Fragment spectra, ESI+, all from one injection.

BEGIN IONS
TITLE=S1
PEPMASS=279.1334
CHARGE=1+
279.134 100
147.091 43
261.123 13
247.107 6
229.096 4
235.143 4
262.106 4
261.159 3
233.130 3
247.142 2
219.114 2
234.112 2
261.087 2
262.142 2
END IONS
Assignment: Likely formula C14H18N2O4 ([M+H]+, ion C14H19N2O4+). RT 2.8 min.
Peak formulas, by exact mass: 147.091 C9H11N2+ loss of C5H8O4 | 229.096 C13H13N2O2+ loss of CH6O2 | 234.112 C13H16NO3+ loss of CH3NO | 235.143 C13H19N2O2+ loss of CO2 | 247.107 C13H15N2O3+ loss of CH4O | 261.123 C14H17N2O3+ loss of H2O | 262.106 C14H16NO4+ loss of NH3 | 279.134 C14H19N2O4+ (precursor)

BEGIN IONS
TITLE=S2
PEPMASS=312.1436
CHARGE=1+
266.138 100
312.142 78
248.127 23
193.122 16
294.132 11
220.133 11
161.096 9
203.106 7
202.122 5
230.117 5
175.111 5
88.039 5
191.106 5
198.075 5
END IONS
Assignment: Neutral formula C15H21NO6 ([M+H]+); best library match 3-Pyrrolidineacetic acid, 2-carboxy-4-[(1Z,3E,5R)-5-carboxy-1-methyl-1,3-hexadien-1-yl]-, (2S,3S,4S)-, SMILES CC(=CC=CC(C)C(=O)O)C1CNC(C(=O)O)C1CC(=O)O. Compound class: Organic acids and derivatives > Carboxylic acids and derivatives. RT 2.9 min.
Peak formulas, by exact mass: 88.039 C3H6NO2+ | 161.096 C11H13O+ loss of C4H9NO5 | 175.111 C12H15O+ loss of C3H7NO5 | 191.106 C12H15O2+ loss of C3H7NO4 | 193.122 C12H17O2+ loss of C3H5NO4 | 198.075 C9H12NO4+ loss of C6H10O2 | 202.122 C13H16NO+ loss of C2H6O5 | 203.106 C13H15O2+ loss of C2H7NO4 | 220.133 C13H18NO2+ loss of C2H4O4 | 230.117 C14H16NO2+ loss of CH6O4 | 248.127 C14H18NO3+ loss of CH2O2 + H2O | 266.138 C14H20NO4+ loss of CH2O2 | 294.132 C15H20NO5+ loss of H2O | 312.142 C15H22NO6+ (precursor)

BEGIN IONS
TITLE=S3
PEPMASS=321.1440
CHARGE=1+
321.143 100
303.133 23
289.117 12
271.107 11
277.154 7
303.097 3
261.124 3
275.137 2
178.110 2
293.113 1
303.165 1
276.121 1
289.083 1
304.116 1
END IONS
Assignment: The ion is C16H21N2O5+. RT 2.9 min.
Peak formulas, by exact mass: 271.107 C15H15N2O3+ loss of CH6O2 | 275.137 C15H19N2O3+ loss of CH2O2 | 276.121 C15H18NO4+ loss of CH3NO | 277.154 C15H21N2O3+ loss of CO2 | 289.117 C15H17N2O4+ loss of CH4O | 303.133 C16H19N2O4+ loss of H2O | 304.116 C16H18NO5+ loss of NH3 | 321.143 C16H21N2O5+ (precursor)

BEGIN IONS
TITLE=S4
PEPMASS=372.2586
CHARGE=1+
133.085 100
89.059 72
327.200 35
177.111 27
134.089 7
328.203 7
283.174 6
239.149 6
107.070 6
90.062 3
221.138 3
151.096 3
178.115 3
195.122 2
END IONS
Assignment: Likely formula C16H34O8 ([M+NH4]+, ion C16H38NO8+). Class: Organooxygen compounds. RT 2.9 min.
Ranked candidates for C16H34O8 [M+NH4]+: CCOCCOCCOCCOCCOCCOCCOCCO, p=30% | something else, p=70%
Peak formulas, by exact mass: 89.059 C4H9O2+ | 107.070 C4H11O3+ | 133.085 C6H13O3+ | 177.111 C8H17O4+ loss of C8H21NO4 | 239.149 C10H23O6+ loss of C6H15NO2 | 283.174 C12H27O7+ loss of C4H11NO | 327.200 C14H31O8+ loss of C2H7N

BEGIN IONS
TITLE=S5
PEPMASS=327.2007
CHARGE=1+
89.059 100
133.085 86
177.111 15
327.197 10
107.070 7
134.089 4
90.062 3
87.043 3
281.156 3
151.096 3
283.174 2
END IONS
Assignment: The ion is C14H31O8+. RT 3.0 min.
Peak formulas, by exact mass: 89.059 C4H9O2+ | 107.070 C4H11O3+ | 133.085 C6H13O3+ loss of C8H18O5 | 177.111 C8H17O4+ loss of C6H14O4 | 327.197 C14H31O8+ (precursor)

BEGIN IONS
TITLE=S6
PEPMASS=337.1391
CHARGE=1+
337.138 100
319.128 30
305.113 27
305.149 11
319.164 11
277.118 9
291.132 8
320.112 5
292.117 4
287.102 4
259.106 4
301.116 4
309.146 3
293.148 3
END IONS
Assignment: Best ion formula, uncertain: C16H21N2O6+. RT 3.1 min.
Peak formulas, by exact mass: 259.106 C14H15N2O3+ loss of C2H6O3 | 277.118 C14H17N2O4+ loss of C2H4O2 | 287.102 C15H15N2O4+ loss of CH6O2 | 291.132 C15H19N2O4+ loss of CH2O2 | 292.117 C15H18NO5+ loss of CH3NO | 293.148 C15H21N2O4+ loss of CO2 | 301.116 C16H17N2O4+ loss of 2 H2O | 305.113 C15H17N2O5+ loss of CH4O | 319.128 C16H19N2O5+ loss of H2O | 320.112 C16H18NO6+ loss of NH3 | 337.138 C16H21N2O6+ (precursor)

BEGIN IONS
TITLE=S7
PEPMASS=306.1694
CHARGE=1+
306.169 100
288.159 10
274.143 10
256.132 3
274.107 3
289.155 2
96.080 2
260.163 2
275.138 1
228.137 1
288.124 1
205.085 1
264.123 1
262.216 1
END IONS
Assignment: Likely formula C17H23NO4 ([M+H]+, ion C17H24NO4+). RT 3.2 min.
Ranked candidates for C17H23NO4 [M+H]+: COC1CC=C2CCN3CCCC4(O)COC(=O)C=C4C23C1, p=21% | COC1CC=C2CCN3CCCC4(CO)OC(=O)C=C4C23C1, p=6% | CCC1=CC2CC3(OC(=O)C=C13)C1CCC(C(OC)OC)N21, p=4% | COC(=O)CCC1CC2=CC(=O)OC23CC1N1CCCCC13 (in silico), p=3% | something else, p=66%
Peak formulas, by exact mass: 96.080 C6H10N+ | 205.085 C12H13O3+ loss of C5H11NO | 228.137 C15H18NO+ loss of C2H6O3 | 256.132 C16H18NO2+ loss of CH6O2 | 260.163 C16H22NO2+ loss of CH2O2 | 274.143 C16H20NO3+ loss of CH4O | 288.159 C17H22NO3+ loss of H2O | 306.169 C17H24NO4+ (precursor)

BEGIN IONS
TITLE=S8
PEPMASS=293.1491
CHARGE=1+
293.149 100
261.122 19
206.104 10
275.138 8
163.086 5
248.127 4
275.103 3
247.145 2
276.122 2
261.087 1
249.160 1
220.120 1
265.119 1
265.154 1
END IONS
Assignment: Likely formula C15H20N2O4 ([M+H]+, ion C15H21N2O4+). RT 3.2 min.
Ranked candidates for C15H20N2O4 [M+H]+: Bripiodionen, CC(C)C1OC(=C2C(=O)C(CC(N)=O)N=C2O)C=CC1C, p=12% | Epiderstatin, CC1CC(C)C(O)=NC1=CC(=O)CC1CC(=O)N=C(O)C1, p=9% | something else, p=79%
Peak formulas, by exact mass: 163.086 C9H11N2O+ loss of C6H10O3 | 206.104 C11H14N2O2+• | 248.127 C14H18NO3+ loss of CH3NO | 261.122 C14H17N2O3+ loss of CH4O | 275.138 C15H19N2O3+ loss of H2O | 276.122 C15H18NO4+ loss of NH3 | 293.149 C15H21N2O4+ (precursor)

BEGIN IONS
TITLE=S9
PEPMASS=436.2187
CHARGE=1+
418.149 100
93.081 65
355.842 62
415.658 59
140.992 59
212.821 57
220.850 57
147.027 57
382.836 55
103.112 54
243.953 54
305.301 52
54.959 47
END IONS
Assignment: Not annotated. RT 3.2 min.

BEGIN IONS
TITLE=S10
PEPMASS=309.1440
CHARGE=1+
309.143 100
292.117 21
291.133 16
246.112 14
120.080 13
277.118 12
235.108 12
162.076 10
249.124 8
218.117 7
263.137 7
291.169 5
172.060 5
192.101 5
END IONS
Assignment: Likely formula C15H20N2O5 ([M+H]+, ion C15H21N2O5+). RT 3.3 min.
Ranked candidates for C15H20N2O5 [M+H]+: NC(Cc1ccccc1)C(=O)NC(CCCC(=O)O)C(=O)O (in silico), p=12% | something else, p=88%
Peak formulas, by exact mass: 120.080 C8H10N+ loss of C7H11NO5 | 162.076 C6H12NO4+ loss of C9H9NO | 172.060 C7H10NO4+ loss of C8H11NO | 192.101 C11H14NO2+ loss of C4H7NO3 | 218.117 C13H16NO2+ loss of C2H5NO3 | 246.112 C14H16NO3+ loss of CH5NO2 | 263.137 C14H19N2O3+ loss of CH2O2 | 277.118 C14H17N2O4+ loss of CH4O | 291.133 C15H19N2O4+ loss of H2O | 292.117 C15H18NO5+ loss of NH3 | 309.143 C15H21N2O5+ (precursor)

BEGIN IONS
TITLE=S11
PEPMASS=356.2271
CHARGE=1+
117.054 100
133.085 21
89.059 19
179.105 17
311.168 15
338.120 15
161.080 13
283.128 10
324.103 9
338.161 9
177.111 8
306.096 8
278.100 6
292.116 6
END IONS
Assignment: Likely formula C15H30O8 ([M+NH4]+, ion C15H34NO8+). RT 3.4 min.
Ranked candidates for C15H30O8 [M+NH4]+: CCOCCOCCOCCOCCOCCOCC(=O)OC, p=10% | CCOC(=O)CCOCCOCCOCCOCCOCCO, p=3% | something else, p=87%
Peak formulas, by exact mass: 89.059 C4H9O2+ | 117.054 C5H9O3+ | 133.085 C6H13O3+ | 161.080 C7H13O4+ loss of C8H21NO4 | 177.111 C8H17O4+ loss of C7H17NO4 | 179.105 C11H15O2+ loss of C4H19NO6 | 311.168 C13H27O8+ loss of C2H7N

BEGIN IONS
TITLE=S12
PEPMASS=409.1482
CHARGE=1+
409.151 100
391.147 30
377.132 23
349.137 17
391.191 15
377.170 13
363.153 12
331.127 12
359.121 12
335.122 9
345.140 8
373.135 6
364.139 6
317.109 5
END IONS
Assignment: Unassigned. RT 3.6 min.

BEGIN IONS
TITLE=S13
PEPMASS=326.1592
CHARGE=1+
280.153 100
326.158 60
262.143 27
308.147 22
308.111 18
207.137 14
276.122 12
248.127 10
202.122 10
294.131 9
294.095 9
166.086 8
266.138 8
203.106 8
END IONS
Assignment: Likely formula C16H23NO6 ([M+H]+, ion C16H24NO6+). Class: Carboxylic acids and derivatives. RT 3.6 min.
Peak formulas, by exact mass: 166.086 C9H12NO2+ loss of C7H12O4 | 202.122 C13H16NO+ loss of C3H8O5 | 203.106 C13H15O2+ loss of C3H9NO4 | 207.137 C13H19O2+ loss of C3H5NO4 | 248.127 C14H18NO3+ loss of C2H6O3 | 262.143 C15H20NO3+ loss of CH2O2 + H2O | 266.138 C14H20NO4+ loss of C2H4O2 | 276.122 C15H18NO4+ loss of CH6O2 | 280.153 C15H22NO4+ loss of CH2O2 | 294.131 C15H20NO5+ loss of CH4O | 308.147 C16H22NO5+ loss of H2O | 326.158 C16H24NO6+ (precursor)

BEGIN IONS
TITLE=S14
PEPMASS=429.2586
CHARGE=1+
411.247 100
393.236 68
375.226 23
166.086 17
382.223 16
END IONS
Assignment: Likely formula C21H36N2O7 ([M+H]+, ion C21H37N2O7+). RT 3.6 min.
Peak formulas, by exact mass: 166.086 C9H12NO2+ | 375.226 C21H31N2O4+ loss of 3 H2O | 393.236 C21H33N2O5+ loss of 2 H2O | 411.247 C21H35N2O6+ loss of H2O

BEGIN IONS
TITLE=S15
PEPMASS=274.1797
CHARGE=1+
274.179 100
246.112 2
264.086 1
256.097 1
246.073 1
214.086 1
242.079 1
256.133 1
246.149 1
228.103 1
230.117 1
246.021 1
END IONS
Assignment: No annotation. RT 3.6 min.

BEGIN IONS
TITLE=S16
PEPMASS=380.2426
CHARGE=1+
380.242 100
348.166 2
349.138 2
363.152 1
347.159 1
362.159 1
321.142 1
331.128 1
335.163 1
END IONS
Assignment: Not annotated. RT 3.8 min.

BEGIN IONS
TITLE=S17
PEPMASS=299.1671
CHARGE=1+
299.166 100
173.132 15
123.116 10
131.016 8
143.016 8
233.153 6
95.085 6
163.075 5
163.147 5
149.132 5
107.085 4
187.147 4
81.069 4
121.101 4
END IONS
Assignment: Best ion formula, uncertain: C16H27O3S+. RT 3.8 min.
Peak formulas, by exact mass: 81.069 C6H9+ | 95.085 C7H11+ | 107.085 C8H11+ loss of C8H16O3S | 121.101 C9H13+ loss of C7H14O3S | 123.116 C9H15+ loss of C7H12O3S | 131.016 C5H7O2S+ loss of C11H20O | 143.016 C6H7O2S+ loss of C10H20O | 149.132 C11H17+ loss of C5H10O3S | 163.075 C10H11O2+ loss of C6H16OS | 163.147 C12H19+ loss of C4H8O3S | 173.132 C13H17+ loss of C3H10O3S | 187.147 C14H19+ loss of C2H8O3S | 233.153 C15H21O2+ loss of CH6OS | 299.166 C16H27O3S+ (precursor)

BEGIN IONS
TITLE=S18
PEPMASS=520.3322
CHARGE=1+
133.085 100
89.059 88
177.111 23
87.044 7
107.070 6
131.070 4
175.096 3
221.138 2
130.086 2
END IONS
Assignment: [M+NH4]+ of undecaethylene glycol (C22H46O12); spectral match. OCCOCCOCCOCCOCCOCCOCCOCCOCCOCCOCCO Isomers are not excluded. Class: Organooxygen compounds. RT 3.8 min.
Peak formulas, by exact mass: 87.044 C4H7O2+ | 89.059 C4H9O2+ | 131.070 C6H11O3+ | 133.085 C6H13O3+ | 175.096 C8H15O4+ | 177.111 C8H17O4+ | 221.138 C10H21O5+

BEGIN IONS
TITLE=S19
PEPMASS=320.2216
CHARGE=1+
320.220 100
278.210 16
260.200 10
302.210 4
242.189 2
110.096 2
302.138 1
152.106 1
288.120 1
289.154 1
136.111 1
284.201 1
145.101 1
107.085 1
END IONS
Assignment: The ion is C19H30NO3+. RT 3.9 min.
Peak formulas, by exact mass: 110.096 C7H12N+ | 136.111 C9H14N+ loss of C10H16O3 | 152.106 C9H14NO+ loss of C10H16O2 | 242.189 C17H24N+ loss of C2H6O3 | 260.200 C17H26NO+ loss of C2H4O2 | 278.210 C17H28NO2+ loss of C2H2O | 302.210 C19H28NO2+ loss of H2O | 320.220 C19H30NO3+ (precursor)

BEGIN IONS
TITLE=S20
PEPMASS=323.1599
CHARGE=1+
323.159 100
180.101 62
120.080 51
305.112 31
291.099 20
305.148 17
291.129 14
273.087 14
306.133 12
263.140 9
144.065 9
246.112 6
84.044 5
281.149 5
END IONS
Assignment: Likely formula C16H22N2O5 ([M+H]+, ion C16H23N2O5+). Class: Carboxylic acids and derivatives. RT 3.9 min.
Peak formulas, by exact mass: 84.044 C4H6NO+ | 120.080 C8H10N+ | 144.065 C6H10NO3+ loss of C10H13NO2 | 180.101 C10H14NO2+ loss of C6H9NO3 | 246.112 C14H16NO3+ loss of C2H7NO2 | 281.149 C14H21N2O4+ loss of C2H2O | 305.148 C16H21N2O4+ loss of H2O | 306.133 C16H20NO5+ loss of NH3 | 323.159 C16H23N2O5+ (precursor)

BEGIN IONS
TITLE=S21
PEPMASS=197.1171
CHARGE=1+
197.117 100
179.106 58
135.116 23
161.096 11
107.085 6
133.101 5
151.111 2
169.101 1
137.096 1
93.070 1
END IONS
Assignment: C11H16O3, seen as [M+H]+. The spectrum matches Loliolide, C12(C)CC(O)CC(C)(C)C1=CC(=O)O2 (MSI level 2). RT 4.0 min.
Peak formulas, by exact mass: 93.070 C7H9+ loss of C4H8O3 | 107.085 C8H11+ loss of C3H6O3 | 133.101 C10H13+ loss of CH2O2 + H2O | 135.116 C10H15+ loss of CH2O3 | 137.096 C9H13O+ loss of C2H4O2 | 151.111 C10H15O+ loss of CH2O2 | 161.096 C11H13O+ loss of 2 H2O | 179.106 C11H15O2+ loss of H2O | 197.117 C11H17O3+ (precursor)

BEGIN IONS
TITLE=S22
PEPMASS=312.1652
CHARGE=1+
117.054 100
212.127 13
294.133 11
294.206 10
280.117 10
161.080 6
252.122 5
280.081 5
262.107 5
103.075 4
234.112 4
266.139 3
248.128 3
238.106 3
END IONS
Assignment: Likely formula C12H22O8 ([M+NH4]+, ion C12H26NO8+). Class: Carboxylic acids and derivatives. RT 4.0 min.
Ranked candidates for C12H22O8 [M+NH4]+: COC(=O)COCCOCCOCCOCC(=O)OC, p=23% | CC(O)C(=O)OCCOCCOCCOC(=O)C(C)O, p=9% | O=C(O)CCOCCOCCOCCOCCC(=O)O, p=9% | COCC(=O)OCCOCCOCCOC(=O)COC, p=9% | something else, p=50%
Peak formulas, by exact mass: 117.054 C5H9O3+ loss of C7H17NO5 | 161.080 C7H13O4+ loss of C5H13NO4 | 212.127 C11H18NO3+ loss of CH8O5

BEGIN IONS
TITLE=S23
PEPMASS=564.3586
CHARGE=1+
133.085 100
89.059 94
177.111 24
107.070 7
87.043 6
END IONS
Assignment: Best structure, with high confidence: dodecaethylene glycol, OCCOCCOCCOCCOCCOCCOCCOCCOCCOCCOCCOCCO (C24H50O13, [M+NH4]+). Class: Organooxygen compounds. RT 4.0 min.
Ranked candidates for C24H50O13 [M+NH4]+: dodecaethylene glycol, OCCOCCOCCOCCOCCOCCOCCOCCOCCOCCOCCOCCO, p=97% | something else, p=3%
Peak formulas, by exact mass: 87.043 C4H7O2+ | 89.059 C4H9O2+ | 107.070 C4H11O3+ | 133.085 C6H13O3+ | 177.111 C8H17O4+

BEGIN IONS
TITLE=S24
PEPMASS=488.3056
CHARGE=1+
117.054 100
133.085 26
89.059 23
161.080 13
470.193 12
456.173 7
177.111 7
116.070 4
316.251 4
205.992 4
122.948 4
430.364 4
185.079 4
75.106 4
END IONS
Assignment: Likely formula C21H42O11 ([M+NH4]+, ion C21H46NO11+). Class: Carboxylic acids and derivatives. RT 4.1 min.
Ranked candidates for C21H42O11 [M+NH4]+: CCOCCOCCOCCOCCOCCOCCOCCOCCOCC(=O)OC, p=40% | CCOC(=O)CCOCCOCCOCCOCCOCCOCCOCCOCCO, p=25% | something else, p=35%
Peak formulas, by exact mass: 89.059 C4H9O2+ | 117.054 C5H9O3+ | 133.085 C6H13O3+ | 161.080 C7H13O4+ | 177.111 C8H17O4+

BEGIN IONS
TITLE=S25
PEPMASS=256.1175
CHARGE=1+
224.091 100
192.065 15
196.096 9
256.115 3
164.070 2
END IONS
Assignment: The ion is C12H18NO5+. RT 4.1 min.
Peak formulas, by exact mass: 192.065 C10H10NO3+ loss of C2H8O2 | 196.096 C10H14NO3+ loss of C2H4O2 | 224.091 C11H14NO4+ loss of CH4O | 256.115 C12H18NO5+ (precursor)

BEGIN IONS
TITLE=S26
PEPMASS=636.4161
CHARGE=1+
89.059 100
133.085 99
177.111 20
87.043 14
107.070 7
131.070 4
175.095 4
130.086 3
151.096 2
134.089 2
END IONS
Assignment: Likely formula C28H58O14 ([M+NH4]+, ion C28H62NO14+). Class: Organooxygen compounds. RT 4.2 min.
Ranked candidates for C28H58O14 [M+NH4]+: CCOCCOCCOCCOCCOCCOCCOCCOCCOCCOCCOCCOCCOCCO, p=19% | OCCOCCOCCOCCOCCOCCOCCCCOCCOCCOCCOCCOCCOCCO (in silico), p=13% | something else, p=68%
Peak formulas, by exact mass: 87.043 C4H7O2+ | 89.059 C4H9O2+ | 107.070 C4H11O3+ | 131.070 C6H11O3+ | 133.085 C6H13O3+ | 177.111 C8H17O4+

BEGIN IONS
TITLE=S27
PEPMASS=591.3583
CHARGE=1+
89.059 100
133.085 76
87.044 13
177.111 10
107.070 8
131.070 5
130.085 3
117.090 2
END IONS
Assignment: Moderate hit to HO-PEG13-OH, OCCOCCOCCOCCOCCOCCOCCOCCOCCOCCOCCOCCOCCO; C26H54O14 as [M+H]+. The formula is firmer than the structure. RT 4.2 min.
Peak formulas, by exact mass: 87.044 C4H7O2+ | 89.059 C4H9O2+ | 117.090 C6H13O2+ | 131.070 C6H11O3+ | 133.085 C6H13O3+ | 177.111 C8H17O4+

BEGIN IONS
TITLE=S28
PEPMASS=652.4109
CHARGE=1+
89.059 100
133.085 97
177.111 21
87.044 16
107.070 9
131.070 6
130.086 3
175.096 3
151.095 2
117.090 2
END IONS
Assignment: Tentative: HO-PEG14-OH (C28H58O15, [M+NH4]+), OCCOCCOCCOCCOCCOCCOCCOCCOCCOCCOCCOCCOCCOCCO, or a close isomer. RT 4.3 min.
Peak formulas, by exact mass: 87.044 C4H7O2+ | 89.059 C4H9O2+ | 117.090 C6H13O2+ | 131.070 C6H11O3+ | 133.085 C6H13O3+ | 175.096 C8H15O4+ | 177.111 C8H17O4+

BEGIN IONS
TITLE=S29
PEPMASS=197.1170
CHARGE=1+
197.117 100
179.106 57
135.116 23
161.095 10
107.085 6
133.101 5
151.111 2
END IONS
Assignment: [M+H]+ of Loliolide (C11H16O3); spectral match. CC1(C)CC(O)CC2(C)OC(=O)C=C12. RT 4.3 min.
Peak formulas, by exact mass: 107.085 C8H11+ loss of C3H6O3 | 133.101 C10H13+ loss of CH2O2 + H2O | 135.116 C10H15+ loss of CH2O3 | 151.111 C10H15O+ loss of CH2O2 | 161.095 C11H13O+ loss of 2 H2O | 179.106 C11H15O2+ loss of H2O | 197.117 C11H17O3+ (precursor)

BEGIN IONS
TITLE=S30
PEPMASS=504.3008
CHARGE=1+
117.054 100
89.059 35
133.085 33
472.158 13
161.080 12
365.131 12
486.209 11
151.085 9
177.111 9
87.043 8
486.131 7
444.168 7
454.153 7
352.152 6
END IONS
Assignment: The ion is C21H46NO12+. Class: Carboxylic acids and derivatives. RT 4.3 min.
Ranked candidates for C21H42O12 [M+NH4]+: O=C(O)CCOCCOCCOCCOCCOCCOCCOCCOCCOCCO, p=14% | COC(=O)COCCOCCOCCOCCOCCOCCOCCOCCOCCO, p=7% | something else, p=79%
Peak formulas, by exact mass: 87.043 C4H7O2+ | 89.059 C4H9O2+ | 117.054 C5H9O3+ | 133.085 C6H13O3+ | 161.080 C7H13O4+ | 177.111 C8H17O4+

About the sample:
Source given for the study: environmental samples
Acquired on: LTQ Orbitrap Elite
This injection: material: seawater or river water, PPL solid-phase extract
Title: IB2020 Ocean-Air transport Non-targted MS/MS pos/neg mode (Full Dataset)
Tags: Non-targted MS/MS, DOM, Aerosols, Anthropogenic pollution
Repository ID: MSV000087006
